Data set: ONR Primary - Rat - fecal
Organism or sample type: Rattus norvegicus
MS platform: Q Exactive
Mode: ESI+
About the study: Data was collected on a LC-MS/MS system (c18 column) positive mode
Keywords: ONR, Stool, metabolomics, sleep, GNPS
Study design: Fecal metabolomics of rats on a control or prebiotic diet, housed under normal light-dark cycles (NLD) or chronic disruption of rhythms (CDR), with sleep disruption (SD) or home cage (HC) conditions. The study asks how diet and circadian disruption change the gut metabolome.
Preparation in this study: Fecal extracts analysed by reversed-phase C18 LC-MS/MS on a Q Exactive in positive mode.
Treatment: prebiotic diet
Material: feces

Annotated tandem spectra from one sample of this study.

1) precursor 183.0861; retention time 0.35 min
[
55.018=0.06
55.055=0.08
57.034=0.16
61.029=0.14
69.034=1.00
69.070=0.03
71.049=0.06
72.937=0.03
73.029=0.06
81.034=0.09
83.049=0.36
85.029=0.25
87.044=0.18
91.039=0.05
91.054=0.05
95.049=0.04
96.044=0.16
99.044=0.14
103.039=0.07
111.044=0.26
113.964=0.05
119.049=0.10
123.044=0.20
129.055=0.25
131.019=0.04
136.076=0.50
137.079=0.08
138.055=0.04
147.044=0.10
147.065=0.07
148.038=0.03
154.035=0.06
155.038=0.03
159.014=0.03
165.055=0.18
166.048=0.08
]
The ion is C6H15O6+. Estimated probability 1.00.
Annotated peaks: 147.065 = C6H11O4+ (2 H2O lost); 129.055 = C6H9O3+ (3 H2O lost); 111.044 = C6H7O2+ (H8O4 lost); 103.039 = C4H7O3+ (C2H8O3 lost); 99.044 = C5H7O2+ (CH8O4 lost); 91.039 = C3H7O3+ (C3H8O3 lost); 87.044 = C4H7O2+ (C2H8O4 lost); 85.029 = C4H5O2+ (C2H10O4 lost); 83.049 = C5H7O+; 81.034 = C5H5O+; 73.029 = C3H5O2+; 71.049 = C4H7O+; 69.034 = C4H5O+; 61.029 = C2H5O2+; 57.034 = C3H5O+; 55.055 = C4H7+; 55.018 = C3H3O+

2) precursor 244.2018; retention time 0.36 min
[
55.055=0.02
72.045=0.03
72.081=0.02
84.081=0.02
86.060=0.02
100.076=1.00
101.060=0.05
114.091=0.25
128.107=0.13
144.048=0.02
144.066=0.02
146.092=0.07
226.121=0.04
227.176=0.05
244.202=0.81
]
C12H26N3O2+; most likely C12H25N3O2 as [M+H]+. No structure assigned. Estimated probability 0.96.
Possible structures for C12H25N3O2 [M+H]+ (probability): CCC(=O)NCCCCNCCCNC(C)=O (in silico): 0.17; CCC(=O)NCCCNCCCCNC(C)=O (in silico): 0.04; something else: 0.79
Annotated peaks: 244.202 = C12H26N3O2+ precursor; 227.176 = C12H23N2O2+ (NH3 lost); 146.092 = C5H12N3O2+ (C7H14 lost); 128.107 = C7H14NO+; 114.091 = C6H12NO+; 101.060 = C5H9O2+; 100.076 = C5H10NO+

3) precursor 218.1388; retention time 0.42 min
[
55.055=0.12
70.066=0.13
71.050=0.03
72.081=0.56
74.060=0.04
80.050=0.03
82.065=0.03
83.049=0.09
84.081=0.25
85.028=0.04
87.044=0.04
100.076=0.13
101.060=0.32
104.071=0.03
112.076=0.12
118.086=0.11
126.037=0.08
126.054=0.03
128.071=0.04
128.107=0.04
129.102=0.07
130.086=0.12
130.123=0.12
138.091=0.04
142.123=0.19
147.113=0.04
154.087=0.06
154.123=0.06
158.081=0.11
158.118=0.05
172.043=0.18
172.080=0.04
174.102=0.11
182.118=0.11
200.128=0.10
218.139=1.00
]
The ion is C10H20NO4+. Estimated probability 1.00.
Annotated peaks: 218.139 = C10H20NO4+ precursor; 200.128 = C10H18NO3+ (H2O lost); 182.118 = C10H16NO2+ (2 H2O lost); 158.118 = C8H16NO2+ (C2H4O2 lost); 158.081 = C7H12NO3+ (C3H8O lost); 154.123 = C9H16NO+ (CH2O2 + H2O lost); 154.087 = C8H12NO2+ (C2H8O2 lost); 142.123 = C8H16NO+ (C2H4O3 lost); 138.091 = C8H12NO+ (C2H8O3 lost); 130.123 = C7H16NO+ (C3H4O3 lost); 130.086 = C6H12NO2+ (C4H8O2 lost); 128.107 = C7H14NO+ (C3H6O3 lost); 128.071 = C6H10NO2+ (C4H10O2 lost); 118.086 = C5H12NO2+; 112.076 = C6H10NO+; 104.071 = C4H10NO2+; 101.060 = C5H9O2+; 100.076 = C5H10NO+; 87.044 = C4H7O2+; 85.028 = C4H5O2+; 84.081 = C5H10N+; 83.049 = C5H7O+; 82.065 = C5H8N+; 80.050 = C5H6N+; 74.060 = C3H8NO+; 72.081 = C4H10N+; 71.050 = C4H7O+; 70.066 = C4H8N+; 55.055 = C4H7+

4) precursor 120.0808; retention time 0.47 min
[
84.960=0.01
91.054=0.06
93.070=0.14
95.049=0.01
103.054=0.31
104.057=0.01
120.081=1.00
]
The ion is C8H10N+. Estimated probability 1.00.
Annotated peaks: 120.081 = C8H10N+ precursor; 103.054 = C8H7+ (NH3 lost); 93.070 = C7H9+ (HCN lost); 91.054 = C7H7+ (CH3N lost)

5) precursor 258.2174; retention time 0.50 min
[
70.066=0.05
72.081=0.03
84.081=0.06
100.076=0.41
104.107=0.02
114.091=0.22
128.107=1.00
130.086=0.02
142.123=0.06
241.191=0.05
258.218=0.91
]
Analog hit: a known compound | CCCC(=O)NCCCCNCCCN | [M+H]+ | delta +42.0106 | +C2H2O. 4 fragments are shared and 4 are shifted. So [M+H]+ of C13H27N3O2. The link is tentative.
Annotated peaks: 258.218 = C13H28N3O2+ precursor; 241.191 = C13H25N2O2+ (NH3 lost); 142.123 = C8H16NO+; 130.086 = C6H12NO2+; 128.107 = C7H14NO+; 114.091 = C6H12NO+; 100.076 = C5H10NO+; 84.081 = C5H10N+; 72.081 = C4H10N+; 70.066 = C4H8N+

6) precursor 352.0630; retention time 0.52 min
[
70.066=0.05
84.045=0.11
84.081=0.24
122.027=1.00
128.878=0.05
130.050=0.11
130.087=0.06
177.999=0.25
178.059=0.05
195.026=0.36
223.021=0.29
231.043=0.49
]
The ion is C11H18N3O6S2+. Likely class: Carboxylic acids and derivatives. Estimated probability 0.99.
Possible structures (probability): NC(CCC(=O)NC(CSSCC(N)C(=O)O)C(=O)O)C(=O)O as [M+H-H2O]+: 0.18; NC(CCC(=O)NC1CSSCC(C(=O)O)NC1=O)C(=O)O as [M+H]+: 0.08; something else: 0.74
Annotated peaks: 231.043 = C8H11N2O4S+; 223.021 = C6H11N2O3S2+; 195.026 = C5H11N2O2S2+; 177.999 = C5H8NO2S2+; 130.087 = C6H12NO2+; 130.050 = C5H8NO3+; 122.027 = C3H8NO2S+; 84.081 = C5H10N+; 84.045 = C4H6NO+; 70.066 = C4H8N+

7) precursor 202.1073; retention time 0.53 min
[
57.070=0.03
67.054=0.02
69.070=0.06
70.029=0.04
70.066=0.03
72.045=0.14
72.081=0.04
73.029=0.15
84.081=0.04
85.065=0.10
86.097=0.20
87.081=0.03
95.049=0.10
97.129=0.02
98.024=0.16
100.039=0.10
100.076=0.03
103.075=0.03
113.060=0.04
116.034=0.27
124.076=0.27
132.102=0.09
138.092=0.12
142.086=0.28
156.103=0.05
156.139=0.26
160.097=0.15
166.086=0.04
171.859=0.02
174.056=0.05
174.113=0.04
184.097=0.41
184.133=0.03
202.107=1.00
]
Level 2: pantothenic acid | C9H17NO5 | [M+H-H2O]+ | CC(C)(CO)C(O)C(=O)NCCC(=O)O.
Annotated peaks: 202.107 = C9H16NO4+ precursor; 184.097 = C9H14NO3+ (H2O lost); 174.113 = C8H16NO3+ (CO lost); 166.086 = C9H12NO2+ (2 H2O lost); 160.097 = C7H14NO3+ (C2H2O lost); 156.103 = C8H14NO2+ (CH2O2 lost); 142.086 = C7H12NO2+ (C2H4O2 lost); 132.102 = C6H14NO2+ (C3H2O2 lost); 124.076 = C7H10NO+ (C2H6O3 lost); 116.034 = C4H6NO3+ (*C(=O)NCCC(=O)O); 113.060 = C6H9O2+ (C3H7NO2 lost); 103.075 = C5H11O2+ (*C(O)C(C)(C)CO); 100.039 = C4H6NO2+; 98.024 = C4H4NO2+; 95.049 = C6H7O+; 87.081 = C5H11O+; 86.097 = C5H12N+; 85.065 = C5H9O+; 73.029 = C3H5O2+; 72.045 = C3H6NO+; 70.029 = C3H4NO+; 69.070 = C5H9+; 67.054 = C5H7+; 57.070 = C4H9+

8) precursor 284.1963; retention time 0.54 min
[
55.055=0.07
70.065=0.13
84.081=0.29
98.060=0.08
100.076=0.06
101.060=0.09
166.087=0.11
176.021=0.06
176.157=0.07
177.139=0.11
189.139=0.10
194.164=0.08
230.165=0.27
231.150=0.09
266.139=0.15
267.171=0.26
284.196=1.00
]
Best ion formula, uncertain: C14H26N3O3+. Estimated probability 0.76.
Annotated peaks: 284.196 = C14H26N3O3+ precursor; 267.171 = C14H23N2O3+ (NH3 lost); 231.150 = C14H19N2O+ (2 H2O + NH3 lost); 230.165 = C14H20N3+ (3 H2O lost); 189.139 = C12H17N2+ (C2H9NO3 lost); 177.139 = C11H17N2+; 176.157 = C13H20+•; 166.087 = C9H12NO2+; 101.060 = C5H9O2+; 100.076 = C5H10NO+; 98.060 = C5H8NO+; 84.081 = C5H10N+; 70.065 = C4H8N+; 55.055 = C4H7+

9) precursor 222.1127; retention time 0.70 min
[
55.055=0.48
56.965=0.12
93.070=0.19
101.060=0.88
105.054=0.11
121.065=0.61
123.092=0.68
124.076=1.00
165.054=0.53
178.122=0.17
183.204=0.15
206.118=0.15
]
The ion is C12H16NO3+. Estimated probability 0.96.
Annotated peaks: 165.054 = C9H9O3+ (C3H7N lost); 124.076 = C7H10NO+ (C5H6O2 lost); 121.065 = C8H9O+; 105.054 = C4H9O3+; 101.060 = C5H9O2+; 93.070 = C7H9+; 55.055 = C4H7+

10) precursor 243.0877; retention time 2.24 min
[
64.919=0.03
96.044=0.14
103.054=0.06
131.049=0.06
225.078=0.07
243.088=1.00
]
Best ion formula, uncertain: C12H11N4O2+. Estimated probability 0.51.
Annotated peaks: 243.088 = C12H11N4O2+ precursor; 225.078 = C12H9N4O+ (H2O lost); 131.049 = C9H7O+; 103.054 = C8H7+; 96.044 = C5H6NO+

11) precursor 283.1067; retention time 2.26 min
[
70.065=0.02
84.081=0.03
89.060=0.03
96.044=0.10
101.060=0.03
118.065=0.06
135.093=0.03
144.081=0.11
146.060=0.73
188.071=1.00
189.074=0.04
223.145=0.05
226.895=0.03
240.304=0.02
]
The ion is C16H15N2O3+. Estimated probability 0.94.
Possible structures for C16H15N2O3 [M]+ (probability): O=C(O)C(Cc1c[nH]c2ccccc12)[n+]1cccc(O)c1 (in silico): 0.23; something else: 0.77
Annotated peaks: 188.071 = C11H10NO2+ (C5H5NO lost); 146.060 = C9H8NO+; 144.081 = C10H10N+; 118.065 = C8H8N+; 96.044 = C5H6NO+

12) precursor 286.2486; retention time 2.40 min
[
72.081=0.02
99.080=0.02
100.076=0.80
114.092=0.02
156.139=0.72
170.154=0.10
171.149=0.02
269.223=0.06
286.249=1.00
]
C15H32N3O2+; most likely C15H31N3O2 as [M+H]+. No structure assigned. Estimated probability 0.91.
Possible structures for C15H31N3O2 [M+H]+ (probability): CCCCCC(=O)NCCCCNCCCNC(C)=O (in silico): 0.09; CC(=O)NCCCCNCCCNC(=O)C(C)C(C)C (in silico): 0.04; CCCCCC(=O)NCCCNCCCCNC(C)=O (in silico): 0.04; CC(=O)NCCCNCCCCNC(=O)C(C)C(C)C (in silico): 0.03; something else: 0.80
Annotated peaks: 286.249 = C15H32N3O2+ precursor; 269.223 = C15H29N2O2+ (NH3 lost); 170.154 = C10H20NO+; 156.139 = C9H18NO+; 100.076 = C5H10NO+

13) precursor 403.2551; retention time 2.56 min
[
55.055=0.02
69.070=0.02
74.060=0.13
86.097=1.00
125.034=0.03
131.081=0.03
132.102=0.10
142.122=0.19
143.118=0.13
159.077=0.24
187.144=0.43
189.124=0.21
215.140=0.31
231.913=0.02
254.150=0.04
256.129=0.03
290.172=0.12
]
C18H35N4O6+; most likely C18H34N4O6 as [M+H]+. No structure assigned. Estimated probability 0.99.
Annotated peaks: 290.172 = C12H24N3O5+; 215.140 = C10H19N2O3+; 189.124 = C8H17N2O3+; 187.144 = C9H19N2O2+; 159.077 = C6H11N2O3+; 143.118 = C7H15N2O+; 142.122 = C8H16NO+; 132.102 = C6H14NO2+; 86.097 = C5H12N+; 74.060 = C3H8NO+

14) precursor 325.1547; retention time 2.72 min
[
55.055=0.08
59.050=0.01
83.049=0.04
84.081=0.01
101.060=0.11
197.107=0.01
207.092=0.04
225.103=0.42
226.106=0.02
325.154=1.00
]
Level 4: C19H20N2O3 | [M+H]+.
Annotated peaks: 325.154 = C19H21N2O3+ precursor; 225.103 = C14H13N2O+; 207.092 = C14H11N2+; 101.060 = C5H9O2+; 83.049 = C5H7O+; 55.055 = C4H7+

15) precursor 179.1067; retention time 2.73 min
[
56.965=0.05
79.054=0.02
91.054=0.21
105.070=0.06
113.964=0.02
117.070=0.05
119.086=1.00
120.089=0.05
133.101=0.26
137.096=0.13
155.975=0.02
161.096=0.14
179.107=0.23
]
The ion is C11H15O2+. Estimated probability 1.00.
Annotated peaks: 179.107 = C11H15O2+ precursor; 161.096 = C11H13O+ (H2O lost); 137.096 = C9H13O+ (C2H2O lost); 133.101 = C10H13+ (CH2O2 lost); 119.086 = C9H11+ (C2H4O2 lost); 117.070 = C9H9+ (C2H6O2 lost); 105.070 = C8H9+ (C3H6O2 lost); 91.054 = C7H7+ (C4H8O2 lost)

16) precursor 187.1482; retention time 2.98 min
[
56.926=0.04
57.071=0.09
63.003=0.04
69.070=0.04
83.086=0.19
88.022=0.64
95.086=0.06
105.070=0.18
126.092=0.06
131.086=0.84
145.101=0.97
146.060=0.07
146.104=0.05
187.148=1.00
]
The ion is C14H19+. Estimated probability 1.00.
Annotated peaks: 187.148 = C14H19+ precursor; 145.101 = C11H13+ (C3H6 lost); 131.086 = C10H11+ (C4H8 lost); 105.070 = C8H9+ (C6H10 lost); 95.086 = C7H11+ (C7H8 lost); 83.086 = C6H11+; 69.070 = C5H9+; 57.071 = C4H9+

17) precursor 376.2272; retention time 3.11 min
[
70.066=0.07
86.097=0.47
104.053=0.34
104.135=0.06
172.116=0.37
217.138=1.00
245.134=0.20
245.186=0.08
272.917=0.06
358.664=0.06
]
C17H34N3O4S+; most likely C17H33N3O4S as [M+H]+. No structure assigned. Likely class: Carboxylic acids and derivatives. Estimated probability 0.99.
Annotated peaks: 245.186 = C12H25N2O3+; 217.138 = C10H21N2OS+; 172.116 = C9H18NS+; 104.053 = C4H10NS+; 86.097 = C5H12N+; 70.066 = C4H8N+

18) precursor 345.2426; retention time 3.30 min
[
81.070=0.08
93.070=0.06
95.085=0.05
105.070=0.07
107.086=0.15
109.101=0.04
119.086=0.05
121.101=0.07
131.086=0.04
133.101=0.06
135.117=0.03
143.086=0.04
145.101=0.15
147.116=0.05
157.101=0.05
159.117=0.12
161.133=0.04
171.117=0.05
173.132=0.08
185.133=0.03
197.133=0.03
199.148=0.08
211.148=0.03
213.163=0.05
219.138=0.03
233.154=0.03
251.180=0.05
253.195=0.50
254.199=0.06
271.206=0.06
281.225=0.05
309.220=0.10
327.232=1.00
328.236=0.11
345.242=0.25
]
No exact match. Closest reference: androstanedione, CC12CCC3C(CCC4CC(=O)CCC43C)C1CCC2=O ([M+H]+ 289.2162), shifted by +56.0262 (+C3H4O). 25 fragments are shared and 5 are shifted. Likely C22H32O3, observed as [M+H]+. The scaffold is a hypothesis.
Annotated peaks: 345.242 = C22H33O3+ precursor; 327.232 = C22H31O2+ (H2O lost); 309.220 = C22H29O+ (2 H2O lost); 271.206 = C19H27O+ (C3H6O2 lost); 253.195 = C19H25+ (C3H8O3 lost); 233.154 = C15H21O2+; 219.138 = C14H19O2+; 213.163 = C16H21+; 211.148 = C16H19+; 197.133 = C15H17+; 185.133 = C14H17+; 173.132 = C13H17+; 171.117 = C13H15+; 161.133 = C12H17+; 159.117 = C12H15+; 157.101 = C12H13+; 147.116 = C11H15+; 145.101 = C11H13+; 135.117 = C10H15+; 133.101 = C10H13+; 131.086 = C10H11+; 121.101 = C9H13+; 119.086 = C9H11+; 109.101 = C8H13+; 107.086 = C8H11+; 105.070 = C8H9+; 95.085 = C7H11+; 93.070 = C7H9+; 81.070 = C6H9+
